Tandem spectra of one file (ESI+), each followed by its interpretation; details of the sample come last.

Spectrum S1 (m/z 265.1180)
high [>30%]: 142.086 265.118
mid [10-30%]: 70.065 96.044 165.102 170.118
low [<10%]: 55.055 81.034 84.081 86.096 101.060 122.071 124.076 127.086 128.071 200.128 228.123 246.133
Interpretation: The ion is C13H17N2O4+. (p = 0.99). RT = 0.4 min.
Fragment ions: 55.055 C4H7+; 70.065 C4H8N+ (loss of C9H9NO4); 81.034 C5H5O+ (loss of C8H12N2O3); 84.081 C5H10N+ (loss of C8H7NO4); 86.096 C5H12N+ (loss of C8H5NO4); 96.044 C5H6NO+ (loss of C8H11NO3); 101.060 C5H9O2+ (loss of C8H8N2O2); 124.076 C7H10NO+ (loss of C6H7NO3); 127.086 C6H11N2O+ (loss of C7H6O3); 128.071 C6H10NO2+ (loss of C7H7NO2); 142.086 C7H12NO2+ (loss of C6H5NO2); 165.102 C9H13N2O+ (loss of C4H4O3); 265.118 C13H17N2O4+ (precursor)

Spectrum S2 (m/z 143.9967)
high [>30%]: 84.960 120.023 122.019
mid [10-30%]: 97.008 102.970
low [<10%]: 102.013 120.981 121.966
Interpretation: Unknown. RT = 2.0 min

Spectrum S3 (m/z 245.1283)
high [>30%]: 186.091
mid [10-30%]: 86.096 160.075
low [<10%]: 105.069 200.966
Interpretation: Best ion formula, uncertain: C14H17N2O2+. (p = 0.74). RT = 2.3 min.
Fragment ions: 86.096 C5H12N+ (loss of C9H5NO2); 105.069 C8H9+ (loss of C6H8N2O2); 160.075 C10H10NO+ (loss of C4H7NO); 186.091 C12H12NO+ (loss of C2H5NO)

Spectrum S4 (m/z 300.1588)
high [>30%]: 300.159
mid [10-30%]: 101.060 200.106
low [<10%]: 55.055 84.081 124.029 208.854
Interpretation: The ion is C18H22NO3+. (p = 0.99). RT = 2.6 min.
Fragment ions: 55.055 C4H7+; 84.081 C5H10N+; 101.060 C5H9O2+ (loss of C13H13NO); 200.106 C13H14NO+ (loss of C5H8O2); 300.159 C18H22NO3+ (precursor)

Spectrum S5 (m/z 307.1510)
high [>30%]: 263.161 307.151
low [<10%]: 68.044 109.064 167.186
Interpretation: The ion is C15H24NaO5+. (p = 0.95). RT = 3.0 min.
Fragment ions: 109.064 C7H9O+ (loss of C8H15NaO4); 263.161 C14H24NaO3+ (loss of CO2); 307.151 C15H24NaO5+ (precursor)

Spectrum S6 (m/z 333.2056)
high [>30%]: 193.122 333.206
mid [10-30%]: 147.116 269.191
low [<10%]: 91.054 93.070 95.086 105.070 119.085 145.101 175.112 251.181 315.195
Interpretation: The ion is C20H29O4+. (p = 1.00). RT = 3.2 min.
Fragment ions: 91.054 C7H7+; 93.070 C7H9+; 95.086 C7H11+; 105.070 C8H9+; 119.085 C9H11+; 145.101 C11H13+ (loss of C9H16O4); 147.116 C11H15+ (loss of C9H14O4); 175.112 C12H15O+ (loss of C8H14O3); 193.122 C12H17O2+ (loss of C8H12O2); 269.191 C19H25O+ (loss of CH2O2 + H2O); 315.195 C20H27O3+ (loss of H2O); 333.206 C20H29O4+ (precursor)

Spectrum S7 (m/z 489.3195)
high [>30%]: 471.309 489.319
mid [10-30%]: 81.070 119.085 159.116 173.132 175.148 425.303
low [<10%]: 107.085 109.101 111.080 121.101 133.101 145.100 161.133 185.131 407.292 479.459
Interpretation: Best ion formula, uncertain: C29H45O6+. (p = 0.75). RT = 3.9 min.
Fragment ions: 81.070 C6H9+; 107.085 C8H11+; 109.101 C8H13+; 111.080 C7H11O+; 119.085 C9H11+; 121.101 C9H13+; 133.101 C10H13+; 145.100 C11H13+; 159.116 C12H15+; 161.133 C12H17+; 173.132 C13H17+; 175.148 C13H19+; 185.131 C14H17+; 407.292 C28H39O2+ (loss of CH6O4); 425.303 C28H41O3+ (loss of CH2O2 + H2O); 471.309 C29H43O5+ (loss of H2O); 489.319 C29H45O6+ (precursor)

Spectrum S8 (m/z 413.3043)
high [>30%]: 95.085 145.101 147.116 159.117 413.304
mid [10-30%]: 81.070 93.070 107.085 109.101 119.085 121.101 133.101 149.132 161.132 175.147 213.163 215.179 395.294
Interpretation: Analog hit: 9-acetyl-17-hydroxy-10,14-dimethyl-20-oxahexacyclo[11.9.0.0<2,10>.0<4,9>.0<14, 19>.0<19,21>]docosane | CC(=O)C12CCCCC1CC1C3CC4OC45CC(O)CCC5(C)C3CCC12C | [M+H-H2O]+ | delta +44.0262 | +C2H4O. That gives C27H41O3+. The link is tentative. RT = 4.6 min.
Fragment ions: 81.070 C6H9+; 93.070 C7H9+; 95.085 C7H11+; 107.085 C8H11+; 109.101 C8H13+; 119.085 C9H11+; 121.101 C9H13+; 133.101 C10H13+; 145.101 C11H13+; 147.116 C11H15+; 149.132 C11H17+; 159.117 C12H15+; 161.132 C12H17+; 213.163 C16H21+; 395.294 C27H39O2+ (loss of H2O); 413.304 C27H41O3+ (precursor)

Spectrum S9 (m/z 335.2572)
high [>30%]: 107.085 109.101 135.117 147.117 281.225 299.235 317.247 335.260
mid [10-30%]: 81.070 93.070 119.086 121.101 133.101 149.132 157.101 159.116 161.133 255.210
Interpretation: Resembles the [M+H-H2O]+ spectrum of aphidicolin (CC1(CO)C(O)CCC2(C)C1CCC1CC3CC12CCC3(O)CO, m/z 321.2424); the precursor differs by +CH2. That gives C21H35O3+. The formula is firmer than the structure. RT = 4.9 min.
Fragment ions: 81.070 C6H9+; 93.070 C7H9+; 107.085 C8H11+; 109.101 C8H13+; 119.086 C9H11+; 121.101 C9H13+; 133.101 C10H13+; 135.117 C10H15+; 147.117 C11H15+ (loss of C10H20O3); 149.132 C11H17+ (loss of C10H18O3); 157.101 C12H13+ (loss of C9H22O3); 159.116 C12H15+ (loss of C9H20O3); 161.133 C12H17+ (loss of C9H18O3); 255.210 C19H27+ (loss of C2H8O3); 281.225 C21H29+ (loss of 3 H2O); 299.235 C21H31O+ (loss of 2 H2O); 317.247 C21H33O2+ (loss of H2O); 335.260 C21H35O3+ (precursor)

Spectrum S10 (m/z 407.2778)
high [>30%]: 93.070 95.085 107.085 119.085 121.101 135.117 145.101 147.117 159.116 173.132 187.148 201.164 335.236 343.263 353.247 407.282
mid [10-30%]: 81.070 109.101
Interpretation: [M+H]+ of C24H38O5. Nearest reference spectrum 3-alpha-7-beta-12-keto, CC(CCC(=O)O)C1CCC2C3C(O)CC4CC(O)CCC4(C)C3CC(=O)C12C; the fit is partial, so an isomer is as likely. Alternative with the same formula: CC(CCC(=O)O)C1CCC2C3C(=O)C(O)C4CC(O)CCC4(C)C3CCC12C. RT = 5.0 min.
Fragment ions: 81.070 C6H9+; 93.070 C7H9+; 95.085 C7H11+; 107.085 C8H11+; 109.101 C8H13+; 119.085 C9H11+; 121.101 C9H13+; 135.117 C10H15+; 145.101 C11H13+; 147.117 C11H15+; 159.116 C12H15+; 173.132 C13H17+; 187.148 C14H19+; 335.236 C24H31O+ (loss of H8O4); 343.263 C23H35O2+ (loss of CH2O2 + H2O); 353.247 C24H33O2+ (loss of 3 H2O); 407.282 C24H39O5+ (precursor)

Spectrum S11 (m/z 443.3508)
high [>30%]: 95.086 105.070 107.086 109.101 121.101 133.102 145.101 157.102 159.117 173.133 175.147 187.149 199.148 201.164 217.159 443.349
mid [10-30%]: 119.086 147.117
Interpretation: The ion is C29H47O3+. (p = 0.99). RT = 5.3 min.
Structure candidates for C29H46O3 [M+H]+, most likely first: CC(=O)C1CCC2(C=O)CCC3(C)C(CCC4C5(C)CCC(O)C(C)(C)C5CCC43C)C12 7%; C=C(C)C1CCC2(O)CCC3(C)C(CCC4C5(C)CCC(=O)C(C)(C)C5C(O)CC43C)C12 3%; CC1CCC23COC4(CCC5C6(C)CCC(O)C(C)(C)C6CCC5(C)C4(C)CC2=O)C3C1 3%; something else 87%
Fragment ions: 95.086 C7H11+; 105.070 C8H9+; 107.086 C8H11+; 109.101 C8H13+; 119.086 C9H11+; 121.101 C9H13+; 133.102 C10H13+; 145.101 C11H13+; 147.117 C11H15+; 157.102 C12H13+; 159.117 C12H15+; 173.133 C13H17+; 175.147 C13H19+; 187.149 C14H19+; 199.148 C15H19+; 201.164 C15H21+; 217.159 C15H21O+; 443.349 C29H47O3+ (precursor)

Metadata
Source: Rattus
MS platform: Q Exactive
Preparation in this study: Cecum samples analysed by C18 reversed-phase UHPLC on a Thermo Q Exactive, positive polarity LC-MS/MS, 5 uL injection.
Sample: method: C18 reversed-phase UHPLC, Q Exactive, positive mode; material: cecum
Study: SEED - Rat Cecum
Keywords: SEED, CMI, rat, cecum
MassIVE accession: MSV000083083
